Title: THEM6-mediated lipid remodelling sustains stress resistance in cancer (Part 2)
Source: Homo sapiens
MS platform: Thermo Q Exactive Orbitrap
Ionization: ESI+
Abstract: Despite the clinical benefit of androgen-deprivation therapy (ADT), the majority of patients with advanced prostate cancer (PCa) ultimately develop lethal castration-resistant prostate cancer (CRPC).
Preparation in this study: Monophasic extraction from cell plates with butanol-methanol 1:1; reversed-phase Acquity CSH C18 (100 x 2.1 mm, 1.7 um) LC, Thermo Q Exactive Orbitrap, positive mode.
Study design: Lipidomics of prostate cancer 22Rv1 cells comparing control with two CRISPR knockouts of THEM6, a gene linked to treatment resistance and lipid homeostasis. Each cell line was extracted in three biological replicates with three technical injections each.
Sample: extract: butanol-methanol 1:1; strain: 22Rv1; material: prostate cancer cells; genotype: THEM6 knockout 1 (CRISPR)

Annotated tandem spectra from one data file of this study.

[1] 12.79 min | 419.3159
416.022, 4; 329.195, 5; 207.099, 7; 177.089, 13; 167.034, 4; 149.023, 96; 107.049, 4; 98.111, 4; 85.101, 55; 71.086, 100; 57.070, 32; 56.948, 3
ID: Precursor ion composition C26H43O4+; no structure assigned.
Peak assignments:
  57.070 C4H9+
  71.086 C5H11+
  85.101 C6H13+
  149.023 C8H5O3+
  167.034 C8H7O4+

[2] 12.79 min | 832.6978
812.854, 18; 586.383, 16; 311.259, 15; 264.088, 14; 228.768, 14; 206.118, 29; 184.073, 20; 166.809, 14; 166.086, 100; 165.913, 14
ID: No annotation.

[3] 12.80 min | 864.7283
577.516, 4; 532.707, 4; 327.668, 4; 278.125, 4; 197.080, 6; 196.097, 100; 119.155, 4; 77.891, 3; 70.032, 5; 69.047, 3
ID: Unassigned.

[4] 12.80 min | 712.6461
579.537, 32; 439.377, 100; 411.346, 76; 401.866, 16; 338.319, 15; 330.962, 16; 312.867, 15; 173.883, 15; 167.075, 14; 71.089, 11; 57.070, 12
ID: triacylglycerol; TG 40:0; C43H82O6; [M+NH4]+. Only the total of carbons and double bonds is known.
Peak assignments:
  57.070 C4H9+
  411.346 C25H47O4+
  439.377 C27H51O4+
  579.537 C37H71O4+

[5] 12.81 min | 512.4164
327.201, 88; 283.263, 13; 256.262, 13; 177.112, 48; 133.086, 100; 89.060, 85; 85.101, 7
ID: Likely formula C26H54O8 ([M+NH4]+, ion C26H58NO8+). Class: Organooxygen compounds.
Candidates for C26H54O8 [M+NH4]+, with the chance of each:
  Dodecylheptaglycol, CCCCCCCCCCCCOCCOCCOCCOCCOCCOCCOCCO, p=0.30
  CCCCCCCCCCC(C)OCCOCCOCCOCCOCCOCCOCCO (in silico), p=0.05
  not listed, p=0.65
Peak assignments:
  85.101 C6H13+
  89.060 C4H9O2+
  133.086 C6H13O3+
  177.112 C8H17O4+
  256.262 C16H34NO+
  327.201 C14H31O8+

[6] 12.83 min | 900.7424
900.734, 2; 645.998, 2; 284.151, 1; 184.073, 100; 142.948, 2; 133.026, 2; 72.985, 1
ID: [M+H]+ of PC 44:1, C52H102NO8P (rule-based lipid annotation).
Peak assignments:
  184.073 C5H15NO4P+
  900.734 C52H103NO8P+ precursor

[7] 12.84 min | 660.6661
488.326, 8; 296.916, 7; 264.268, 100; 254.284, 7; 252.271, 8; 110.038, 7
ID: Cer 18:1;O2/26:0, C44H87NO3, [M+H-H2O]+; ceramide by its class-specific fragments. Double-bond positions are not determined.
Peak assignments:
  254.284 C17H36N+
  264.268 C18H34N+

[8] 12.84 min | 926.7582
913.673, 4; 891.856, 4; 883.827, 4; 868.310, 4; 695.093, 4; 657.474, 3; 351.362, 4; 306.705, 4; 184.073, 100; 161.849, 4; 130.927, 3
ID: [M+H]+ of PC 46:2, C54H104NO8P (rule-based lipid annotation).
Peak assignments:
  184.073 C5H15NO4P+
  351.362 C24H47O+

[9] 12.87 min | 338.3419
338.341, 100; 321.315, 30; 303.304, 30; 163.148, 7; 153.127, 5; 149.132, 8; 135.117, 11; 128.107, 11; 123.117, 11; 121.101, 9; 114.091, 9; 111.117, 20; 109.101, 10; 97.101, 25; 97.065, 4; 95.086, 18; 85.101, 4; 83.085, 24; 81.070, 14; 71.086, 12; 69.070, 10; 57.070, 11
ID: Lipid FA 22:1 amide (C22H43NO, [M+H]+), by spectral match.
Peak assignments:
  57.070 C4H9+
  69.070 C5H9+
  71.086 C5H11+
  81.070 C6H9+
  83.085 C6H11+
  85.101 C6H13+
  95.086 C7H11+
  97.065 C6H9O+
  97.101 C7H13+
  109.101 C8H13+
  111.117 C8H15+
  114.091 C6H12NO+
  121.101 C9H13+
  123.117 C9H15+
  128.107 C7H14NO+
  135.117 C10H15+
  149.132 C11H17+
  153.127 C10H17O+
  163.148 C12H19+
  303.304 C22H39+
  321.315 C22H41O+
  338.341 C22H44NO+ precursor

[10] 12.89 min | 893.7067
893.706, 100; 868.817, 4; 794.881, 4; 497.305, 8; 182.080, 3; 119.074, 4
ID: Unassigned.

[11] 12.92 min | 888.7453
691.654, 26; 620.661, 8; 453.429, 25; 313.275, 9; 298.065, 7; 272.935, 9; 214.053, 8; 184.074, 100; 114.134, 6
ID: Level 3: PC 43:0 | C51H102NO8P | [M+H]+. Sum composition; the individual chains are not resolved.
Peak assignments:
  184.074 C5H15NO4P+
  453.429 C29H57O3+

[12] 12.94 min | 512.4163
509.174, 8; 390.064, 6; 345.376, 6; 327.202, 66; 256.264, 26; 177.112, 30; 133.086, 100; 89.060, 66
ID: The ion is C26H58NO8+. Class: Organooxygen compounds.
Peak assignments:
  89.060 C4H9O2+
  133.086 C6H13O3+
  177.112 C8H17O4+
  256.264 C16H34NO+
  327.202 C14H31O8+

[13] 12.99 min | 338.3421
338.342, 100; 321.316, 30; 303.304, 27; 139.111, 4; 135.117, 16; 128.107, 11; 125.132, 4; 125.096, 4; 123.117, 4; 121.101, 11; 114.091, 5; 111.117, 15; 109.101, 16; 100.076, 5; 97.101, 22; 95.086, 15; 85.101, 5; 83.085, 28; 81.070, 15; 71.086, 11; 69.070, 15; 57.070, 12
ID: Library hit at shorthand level: FA 22:1 amide | C22H43NO | [M+H]+.
Peak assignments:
  57.070 C4H9+
  69.070 C5H9+
  71.086 C5H11+
  81.070 C6H9+
  83.085 C6H11+
  85.101 C6H13+
  95.086 C7H11+
  97.101 C7H13+
  100.076 C5H10NO+
  109.101 C8H13+
  111.117 C8H15+
  114.091 C6H12NO+
  121.101 C9H13+
  123.117 C9H15+
  125.096 C8H13O+
  125.132 C9H17+
  128.107 C7H14NO+
  135.117 C10H15+
  139.111 C9H15O+
  303.304 C22H39+
  321.316 C22H41O+
  338.342 C22H44NO+ precursor

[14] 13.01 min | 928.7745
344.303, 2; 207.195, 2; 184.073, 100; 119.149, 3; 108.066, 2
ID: PC 46:1, C54H106NO8P, [M+H]+; phosphatidylcholine by its class-specific fragments. Sum composition; the individual chains are not resolved.
Peak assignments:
  184.073 C5H15NO4P+

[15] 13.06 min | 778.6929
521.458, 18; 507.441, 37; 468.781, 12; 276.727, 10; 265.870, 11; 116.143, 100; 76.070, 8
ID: The ion is C48H92NO6+. Class: Glycerolipids.
Peak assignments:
  507.441 C32H59O4+
  521.458 C33H61O4+

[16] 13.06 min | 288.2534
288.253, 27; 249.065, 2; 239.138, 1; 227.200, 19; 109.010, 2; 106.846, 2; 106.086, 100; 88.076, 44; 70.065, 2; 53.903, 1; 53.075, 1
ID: Lauryl diethanolamide, CCCCCCCCCCCC(=O)N(CCO)CCO or a close isomer (C16H33NO3, [M+H]+).
Candidates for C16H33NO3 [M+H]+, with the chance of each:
  Lauryl diethanolamide, CCCCCCCCCCCC(=O)N(CCO)CCO, p=0.16
  not listed, p=0.84
Peak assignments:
  88.076 C4H10NO+
  106.086 C4H12NO2+
  227.200 C14H27O2+
  288.253 C16H34NO3+ precursor

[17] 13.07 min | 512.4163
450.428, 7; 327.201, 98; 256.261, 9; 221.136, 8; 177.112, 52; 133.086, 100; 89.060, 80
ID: Likely formula C26H54O8 ([M+NH4]+, ion C26H58NO8+).
Candidates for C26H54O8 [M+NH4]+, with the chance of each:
  Dodecylheptaglycol, CCCCCCCCCCCCOCCOCCOCCOCCOCCOCCOCCO, p=0.30
  CCCCCCCCCCC(C)OCCOCCOCCOCCOCCOCCOCCO (in silico), p=0.05
  not listed, p=0.65
Peak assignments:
  89.060 C4H9O2+
  133.086 C6H13O3+
  177.112 C8H17O4+
  327.201 C14H31O8+

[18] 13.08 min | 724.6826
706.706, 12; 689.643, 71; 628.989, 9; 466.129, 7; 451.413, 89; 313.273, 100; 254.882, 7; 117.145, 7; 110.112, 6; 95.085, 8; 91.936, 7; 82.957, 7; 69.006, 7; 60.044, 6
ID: Level 3: DG 16:0_26:1 | C45H86O5 | [M+NH4]+.
Peak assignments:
  60.044 C2H6NO+
  95.085 C7H11+
  313.273 C19H37O3+
  451.413 C29H55O3+
  689.643 C45H85O4+

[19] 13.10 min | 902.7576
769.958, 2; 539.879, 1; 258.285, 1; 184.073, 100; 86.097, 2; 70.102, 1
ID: Lipid: PC 44:0 (C52H104NO8P, [M+H]+). Only the total of carbons and double bonds is known.
Peak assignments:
  184.073 C5H15NO4P+

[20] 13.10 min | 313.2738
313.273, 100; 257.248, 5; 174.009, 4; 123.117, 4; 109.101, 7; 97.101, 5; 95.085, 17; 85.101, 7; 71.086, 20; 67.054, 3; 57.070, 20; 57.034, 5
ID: The ion is C19H37O3+. May be an in-source fragment.
Peak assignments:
  57.034 C3H5O+
  57.070 C4H9+
  67.054 C5H7+
  71.086 C5H11+
  85.101 C6H13+
  95.085 C7H11+
  97.101 C7H13+
  109.101 C8H13+
  123.117 C9H15+
  257.248 C16H33O2+
  313.273 C19H37O3+ precursor

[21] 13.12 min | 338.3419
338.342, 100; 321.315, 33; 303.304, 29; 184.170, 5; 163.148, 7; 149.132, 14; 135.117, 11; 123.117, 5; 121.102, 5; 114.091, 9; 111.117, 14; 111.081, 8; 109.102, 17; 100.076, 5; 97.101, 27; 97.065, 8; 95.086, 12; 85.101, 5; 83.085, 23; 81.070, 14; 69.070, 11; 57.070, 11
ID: C22H43NO, seen as [M+H]+: FA 22:1 amide. The chain is known only by its carbons and double bonds.
Peak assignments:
  57.070 C4H9+
  69.070 C5H9+
  81.070 C6H9+
  83.085 C6H11+
  85.101 C6H13+
  95.086 C7H11+
  97.065 C6H9O+
  97.101 C7H13+
  100.076 C5H10NO+
  109.102 C8H13+
  111.081 C7H11O+
  111.117 C8H15+
  114.091 C6H12NO+
  121.102 C9H13+
  123.117 C9H15+
  135.117 C10H15+
  149.132 C11H17+
  163.148 C12H19+
  184.170 C11H22NO+
  303.304 C22H39+
  321.315 C22H41O+
  338.342 C22H44NO+ precursor

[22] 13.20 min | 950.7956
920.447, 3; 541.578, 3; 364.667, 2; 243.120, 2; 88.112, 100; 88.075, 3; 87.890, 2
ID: Unknown.

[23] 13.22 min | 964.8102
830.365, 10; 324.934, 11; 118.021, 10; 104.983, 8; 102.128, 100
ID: Unassigned.

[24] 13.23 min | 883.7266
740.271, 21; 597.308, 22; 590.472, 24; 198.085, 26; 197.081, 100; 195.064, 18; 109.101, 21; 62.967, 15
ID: Unassigned.

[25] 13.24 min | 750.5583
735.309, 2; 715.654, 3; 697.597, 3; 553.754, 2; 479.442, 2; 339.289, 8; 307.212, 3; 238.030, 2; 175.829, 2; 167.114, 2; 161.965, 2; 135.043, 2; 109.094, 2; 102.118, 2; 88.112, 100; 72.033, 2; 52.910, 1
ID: Unknown.
